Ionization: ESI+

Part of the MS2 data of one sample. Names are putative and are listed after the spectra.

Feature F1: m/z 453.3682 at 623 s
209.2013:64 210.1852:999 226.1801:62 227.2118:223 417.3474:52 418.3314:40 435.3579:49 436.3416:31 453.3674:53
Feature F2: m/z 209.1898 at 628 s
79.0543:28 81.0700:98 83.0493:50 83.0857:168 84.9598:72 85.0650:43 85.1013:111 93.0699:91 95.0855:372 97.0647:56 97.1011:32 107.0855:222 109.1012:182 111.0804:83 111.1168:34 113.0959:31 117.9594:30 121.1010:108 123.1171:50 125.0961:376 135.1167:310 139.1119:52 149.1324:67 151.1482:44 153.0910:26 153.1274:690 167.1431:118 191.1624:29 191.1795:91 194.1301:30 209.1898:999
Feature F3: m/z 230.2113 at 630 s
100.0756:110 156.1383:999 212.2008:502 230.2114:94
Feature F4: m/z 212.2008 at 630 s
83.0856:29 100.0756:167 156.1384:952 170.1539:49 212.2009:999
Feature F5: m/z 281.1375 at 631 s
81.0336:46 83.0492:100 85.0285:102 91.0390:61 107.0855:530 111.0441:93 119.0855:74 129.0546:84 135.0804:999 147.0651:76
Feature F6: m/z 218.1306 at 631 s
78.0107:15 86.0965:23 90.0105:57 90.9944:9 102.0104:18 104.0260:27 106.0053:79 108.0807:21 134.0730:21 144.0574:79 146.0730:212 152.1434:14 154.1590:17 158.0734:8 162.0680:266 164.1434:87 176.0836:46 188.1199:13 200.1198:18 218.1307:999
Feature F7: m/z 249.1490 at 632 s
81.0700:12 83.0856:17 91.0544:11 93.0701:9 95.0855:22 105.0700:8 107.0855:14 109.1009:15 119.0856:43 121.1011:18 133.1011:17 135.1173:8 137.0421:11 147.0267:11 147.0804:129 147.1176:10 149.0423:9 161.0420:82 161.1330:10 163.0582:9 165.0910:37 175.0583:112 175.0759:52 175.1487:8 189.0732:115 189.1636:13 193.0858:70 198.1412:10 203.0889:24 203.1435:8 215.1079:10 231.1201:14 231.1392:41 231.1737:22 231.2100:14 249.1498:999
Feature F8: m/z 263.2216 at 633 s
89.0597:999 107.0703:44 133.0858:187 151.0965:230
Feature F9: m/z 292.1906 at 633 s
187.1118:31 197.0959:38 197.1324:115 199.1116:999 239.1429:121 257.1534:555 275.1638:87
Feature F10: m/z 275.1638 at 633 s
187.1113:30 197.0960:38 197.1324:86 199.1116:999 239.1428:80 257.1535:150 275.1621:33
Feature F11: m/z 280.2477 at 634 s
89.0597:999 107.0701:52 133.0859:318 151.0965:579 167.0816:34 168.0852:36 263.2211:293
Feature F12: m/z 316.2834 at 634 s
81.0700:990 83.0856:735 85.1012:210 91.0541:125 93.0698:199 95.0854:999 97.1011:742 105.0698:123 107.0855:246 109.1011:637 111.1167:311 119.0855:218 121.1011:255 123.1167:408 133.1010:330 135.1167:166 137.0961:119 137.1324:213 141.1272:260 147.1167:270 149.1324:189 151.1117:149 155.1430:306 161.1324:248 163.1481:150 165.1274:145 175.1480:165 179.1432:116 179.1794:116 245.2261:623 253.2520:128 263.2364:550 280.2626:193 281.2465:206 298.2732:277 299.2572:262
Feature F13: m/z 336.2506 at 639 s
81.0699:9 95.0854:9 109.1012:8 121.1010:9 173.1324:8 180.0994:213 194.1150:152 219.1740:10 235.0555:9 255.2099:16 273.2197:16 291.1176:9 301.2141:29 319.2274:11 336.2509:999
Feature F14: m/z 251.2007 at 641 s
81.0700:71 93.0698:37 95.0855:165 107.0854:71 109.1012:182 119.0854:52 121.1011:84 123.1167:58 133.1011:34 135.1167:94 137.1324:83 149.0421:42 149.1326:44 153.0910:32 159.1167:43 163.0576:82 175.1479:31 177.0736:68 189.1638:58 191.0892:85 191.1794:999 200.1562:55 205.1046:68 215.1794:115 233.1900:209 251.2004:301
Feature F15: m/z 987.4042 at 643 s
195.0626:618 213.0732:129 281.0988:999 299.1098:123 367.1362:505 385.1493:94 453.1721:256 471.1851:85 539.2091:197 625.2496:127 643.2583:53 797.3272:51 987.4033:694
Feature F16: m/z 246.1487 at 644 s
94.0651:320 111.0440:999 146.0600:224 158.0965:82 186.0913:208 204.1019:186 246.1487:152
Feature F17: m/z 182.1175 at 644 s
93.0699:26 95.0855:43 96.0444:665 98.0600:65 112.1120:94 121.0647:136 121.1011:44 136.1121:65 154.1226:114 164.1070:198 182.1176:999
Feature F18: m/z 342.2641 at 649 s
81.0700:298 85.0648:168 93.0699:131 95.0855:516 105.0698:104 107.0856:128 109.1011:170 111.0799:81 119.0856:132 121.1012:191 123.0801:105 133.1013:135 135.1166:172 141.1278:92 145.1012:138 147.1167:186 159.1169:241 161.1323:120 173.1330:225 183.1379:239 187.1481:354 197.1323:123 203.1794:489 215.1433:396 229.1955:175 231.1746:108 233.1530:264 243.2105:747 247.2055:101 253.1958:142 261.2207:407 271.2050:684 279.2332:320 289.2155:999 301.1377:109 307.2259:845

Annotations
F1 (453.3682): Tentative composition C26H49N2O4+.
Peak formulas, by exact mass: 453.3674 = C26H49N2O4+ precursor | 435.3579 = C26H47N2O3+ loss of H2O | 417.3474 = C26H45N2O2+ loss of 2 H2O | 227.2118 = C13H27N2O+ | 226.1801 = C13H24NO2+ | 210.1852 = C13H24NO+ | 209.2013 = C13H25N2+
F2 (209.1898): The ion is C14H25O+.
Chance of each structure for C14H26O2 [M+H-H2O]+: 2,4,7,9-Tetramethyl-5-decyne-4,7-diol, CC(C)CC(C)(O)C#CC(C)(O)CC(C)C: 30% | not listed: 70%
Peak formulas, by exact mass: 209.1898 = C14H25O+ precursor | 191.1795 = C14H23+ loss of H2O | 167.1431 = C11H19O+ loss of C3H6 | 153.1274 = C10H17O+ loss of C4H8 | 151.1482 = C11H19+ loss of C3H6O | 149.1324 = C11H17+ loss of C3H8O | 139.1119 = C9H15O+ loss of C5H10 | 135.1167 = C10H15+ loss of C4H10O | 125.0961 = C8H13O+ loss of C6H12 | 123.1171 = C9H15+ loss of C5H10O | 121.1010 = C9H13+ loss of C5H12O | 113.0959 = C7H13O+ loss of C7H12 | 111.1168 = C8H15+ loss of C6H10O | 111.0804 = C7H11O+ loss of C7H14 | 109.1012 = C8H13+ | 107.0855 = C8H11+ | 97.1011 = C7H13+ | 97.0647 = C6H9O+ | 95.0855 = C7H11+ | 93.0699 = C7H9+ | 85.1013 = C6H13+ | 85.0650 = C5H9O+ | 83.0857 = C6H11+ | 83.0493 = C5H7O+ | 81.0700 = C6H9+ | 79.0543 = C6H7+
F3 (230.2113): C13H28NO2+; most likely C13H27NO2 as [M+H]+. No structure assigned. Estimated probability 0.91.
Peak formulas, by exact mass: 230.2114 = C13H28NO2+ precursor | 212.2008 = C13H26NO+ loss of H2O | 156.1383 = C9H18NO+ loss of C4H10O | 100.0756 = C5H10NO+
F4 (212.2008): The ion is C13H26NO+. Estimated probability 0.99.
Peak formulas, by exact mass: 212.2009 = C13H26NO+ precursor | 170.1539 = C10H20NO+ loss of C3H6 | 156.1384 = C9H18NO+ loss of C4H8 | 100.0756 = C5H10NO+
F5 (281.1375): The ion is C15H21O5+. Estimated probability 0.99.
Chance of each structure for C15H22O6 [M+H-H2O]+: Cc1ccc(C2OC(CO)C(O)C(C(O)CO)O2)cc1C: 9% | Cc1ccc(C2OCC(O)C(C(O)C(O)CO)O2)c(C)c1: 5% | not listed: 86%
Peak formulas, by exact mass: 147.0651 = C6H11O4+ | 135.0804 = C9H11O+ | 129.0546 = C6H9O3+ | 119.0855 = C9H11+ | 111.0441 = C6H7O2+ | 107.0855 = C8H11+ | 91.0390 = C3H7O3+ | 85.0285 = C4H5O2+ | 83.0492 = C5H7O+ | 81.0336 = C5H5O+
F6 (218.1306): C11H21ClNO+; most likely C11H20ClNO as [M+H]+. No structure assigned.
Chance of each structure for C11H20ClNO [M+H]+: CCCCN(C=C(Cl)C=O)CCCC (in silico): 17% | not listed: 83%
Peak formulas, by exact mass: 218.1307 = C11H21ClNO+ precursor | 200.1198 = C11H19ClN+ loss of H2O | 188.1199 = C10H19ClN+ loss of CH2O | 176.0836 = C8H15ClNO+ loss of C3H6 | 164.1434 = C11H18N+ loss of H3ClO | 162.0680 = C7H13ClNO+ loss of C4H8 | 154.1590 = C10H20N+ loss of CHClO | 152.1434 = C10H18N+ loss of CH3ClO | 146.0730 = C7H13ClN+ loss of C4H8O | 144.0574 = C7H11ClN+ loss of C4H10O | 134.0730 = C6H13ClN+ loss of C5H8O | 108.0807 = C7H10N+ | 106.0053 = C3H5ClNO+ | 104.0260 = C4H7ClN+ | 102.0104 = C4H5ClN+ | 90.0105 = C3H5ClN+ | 86.0965 = C5H12N+ | 78.0107 = C2H5ClN+
F7 (249.1490): The ion is C15H21O3+. Estimated probability 0.97.
Peak formulas, by exact mass: 249.1498 = C15H21O3+ precursor | 231.1392 = C15H19O2+ loss of H2O | 203.1435 = C14H19O+ loss of CH2O2 | 193.0858 = C11H13O3+ loss of C4H8 | 175.1487 = C13H19+ loss of C2H2O3 | 175.0759 = C11H11O2+ loss of C4H10O | 165.0910 = C10H13O2+ loss of C5H8O | 161.1330 = C12H17+ loss of C3H4O3 | 147.1176 = C11H15+ | 147.0804 = C10H11O+ | 135.1173 = C10H15+ | 133.1011 = C10H13+ | 121.1011 = C9H13+ | 119.0856 = C9H11+ | 109.1009 = C8H13+ | 107.0855 = C8H11+ | 105.0700 = C8H9+ | 95.0855 = C7H11+ | 93.0701 = C7H9+ | 91.0544 = C7H7+ | 83.0856 = C6H11+ | 81.0700 = C6H9+
F8 (263.2216): The ion is C14H31O4+. Class: Organooxygen compounds. May be an in-source fragment of F11.
Peak formulas, by exact mass: 151.0965 = C6H15O4+ | 107.0703 = C4H11O3+
F9 (292.1906): The ion is C17H26NO3+. Estimated probability 1.00.
Peak formulas, by exact mass: 275.1638 = C17H23O3+ loss of NH3 | 257.1534 = C17H21O2+ loss of H2O + NH3 | 239.1429 = C17H19O+ loss of 2 H2O + NH3 | 199.1116 = C14H15O+ loss of C3H11NO2 | 197.1324 = C15H17+ loss of C2H9NO3
F10 (275.1638): The ion is C17H23O3+. Estimated probability 1.00.
Peak formulas, by exact mass: 275.1621 = C17H23O3+ precursor | 257.1535 = C17H21O2+ loss of H2O | 239.1428 = C17H19O+ loss of 2 H2O | 199.1116 = C14H15O+ loss of C3H8O2 | 197.1324 = C15H17+ loss of C2H6O3
F11 (280.2477): C14H34NO4+; most likely C14H30O4 as [M+NH4]+. No structure assigned. Class: Organooxygen compounds. Estimated probability 0.98.
Chance of each structure for C14H30O4 [M+NH4]+: 2-[2-(2-octoxyethoxy)ethoxy]ethanol, CCCCCCCCOCCOCCOCCO: 43% | not listed: 57%
Peak formulas, by exact mass: 263.2211 = C14H31O4+ loss of NH3 | 151.0965 = C6H15O4+ | 107.0701 = C4H11O3+
F12 (316.2834): The ion is C18H38NO3+.
Peak formulas, by exact mass: 299.2572 = C18H35O3+ loss of NH3 | 298.2732 = C18H36NO2+ loss of H2O | 281.2465 = C18H33O2+ loss of H2O + NH3 | 280.2626 = C18H34NO+ loss of 2 H2O | 263.2364 = C18H31O+ loss of 2 H2O + NH3 | 253.2520 = C17H33O+ loss of CH5NO2 | 245.2261 = C18H29+ loss of H9NO3 | 165.1274 = C11H17O+ | 163.1481 = C12H19+ | 161.1324 = C12H17+ | 155.1430 = C10H19O+ | 151.1117 = C10H15O+ | 149.1324 = C11H17+ | 147.1167 = C11H15+ | 141.1272 = C9H17O+ | 137.1324 = C10H17+ | 137.0961 = C9H13O+ | 135.1167 = C10H15+ | 133.1010 = C10H13+ | 123.1167 = C9H15+ | 121.1011 = C9H13+ | 119.0855 = C9H11+ | 111.1167 = C8H15+ | 109.1011 = C8H13+ | 107.0855 = C8H11+ | 105.0698 = C8H9+ | 97.1011 = C7H13+ | 95.0854 = C7H11+ | 93.0698 = C7H9+ | 91.0541 = C7H7+ | 85.1012 = C6H13+ | 83.0856 = C6H11+ | 81.0700 = C6H9+
F13 (336.2506): The ion is C18H35NNaO3+. Another ion of the same compound would help confirm this. Estimated probability 0.97.
Peak formulas, by exact mass: 336.2509 = C18H35NNaO3+ precursor | 273.2197 = C17H30NaO+ loss of CH5NO2 | 219.1740 = C15H23O+ | 194.1150 = C9H17NNaO2+ | 180.0994 = C8H15NNaO2+ | 121.1010 = C9H13+ | 95.0854 = C7H11+ | 81.0699 = C6H9+
F14 (251.2007): C16H27O2+; most likely C16H26O2 as [M+H]+. No structure assigned. Estimated probability 0.97.
Chance of each structure for C16H26O2 [M+H]+: Sclareolide, CC1(C)CCCC2(C)C1CCC1(C)OC(=O)CC12: 11% | not listed: 89%
Peak formulas, by exact mass: 251.2004 = C16H27O2+ precursor | 233.1900 = C16H25O+ loss of H2O | 215.1794 = C16H23+ loss of 2 H2O | 191.1794 = C14H23+ loss of C2H4O2 | 189.1638 = C14H21+ loss of C2H6O2 | 149.1326 = C11H17+ | 137.1324 = C10H17+ | 135.1167 = C10H15+ | 123.1167 = C9H15+ | 121.1011 = C9H13+ | 119.0854 = C9H11+ | 109.1012 = C8H13+ | 107.0854 = C8H11+ | 95.0855 = C7H11+ | 81.0700 = C6H9+
F15 (987.4042): C44H68NaO23+; most likely C44H68O23 as [M+Na]+. No structure assigned. Class: Carboxylic acids and derivatives. Estimated probability 0.95.
Chance of each structure for C44H68O23 [M+Na]+: CC(O)CC(=O)OC(C)CC(=O)OC(C)CC(=O)OC(C)CC(=O)OC(C)CC(=O)OC(C)CC(=O)OC(C)CC(=O)OC(C)CC(=O)OC(C)CC(=O)OC(C)CC(=O)OC(C)CC(=O)O (in silico): 22% | not listed: 78%
Peak formulas, by exact mass: 987.4033 = C44H68NaO23+ precursor | 453.1721 = C20H30NaO10+ | 385.1493 = C18H25O9+ | 367.1362 = C16H24NaO8+ | 299.1098 = C12H20NaO7+ | 281.0988 = C12H18NaO6+ | 213.0732 = C8H14NaO5+ | 195.0626 = C8H12NaO4+
F16 (246.1487): C15H20NO2+; most likely C15H19NO2 as [M+H]+. No structure assigned. Estimated probability 0.82.
Peak formulas, by exact mass: 246.1487 = C15H20NO2+ precursor | 204.1019 = C12H14NO2+ loss of C3H6 | 186.0913 = C12H12NO+ loss of C3H8O | 158.0965 = C11H12N+ loss of C4H8O2 | 146.0600 = C9H8NO+ | 111.0440 = C6H7O2+ | 94.0651 = C6H8N+
F17 (182.1175): The ion is C10H16NO2+. Estimated probability 1.00.
Peak formulas, by exact mass: 182.1176 = C10H16NO2+ precursor | 164.1070 = C10H14NO+ loss of H2O | 154.1226 = C9H16NO+ loss of CO | 136.1121 = C9H14N+ loss of CH2O2 | 121.1011 = C9H13+ loss of CH3NO2 | 121.0647 = C8H9O+ loss of C2H7NO | 112.1120 = C7H14N+ loss of C3H2O2 | 98.0600 = C5H8NO+ loss of C5H8O | 96.0444 = C5H6NO+ loss of C5H10O | 95.0855 = C7H11+ loss of C3H5NO2
F18 (342.2641): The ion is C19H36NO4+. Estimated probability 1.00.
Peak formulas, by exact mass: 307.2259 = C19H31O3+ loss of H2O + NH3 | 289.2155 = C19H29O2+ loss of 2 H2O + NH3 | 279.2332 = C18H31O2+ loss of CH5NO2 | 271.2050 = C19H27O+ loss of H9NO3 | 261.2207 = C18H29O+ loss of CH7NO3 | 253.1958 = C19H25+ loss of H11NO4 | 247.2055 = C17H27O+ loss of C2H9NO3 | 243.2105 = C18H27+ loss of CH9NO4 | 231.1746 = C16H23O+ | 229.1955 = C17H25+ | 187.1481 = C14H19+ | 183.1379 = C11H19O2+ | 173.1330 = C13H17+ | 161.1323 = C12H17+ | 159.1169 = C12H15+ | 147.1167 = C11H15+ | 145.1012 = C11H13+ | 141.1278 = C9H17O+ | 135.1166 = C10H15+ | 133.1013 = C10H13+ | 123.0801 = C8H11O+ | 121.1012 = C9H13+ | 119.0856 = C9H11+ | 111.0799 = C7H11O+ | 109.1011 = C8H13+ | 107.0856 = C8H11+ | 105.0698 = C8H9+ | 95.0855 = C7H11+ | 93.0699 = C7H9+ | 85.0648 = C5H9O+ | 81.0700 = C6H9+
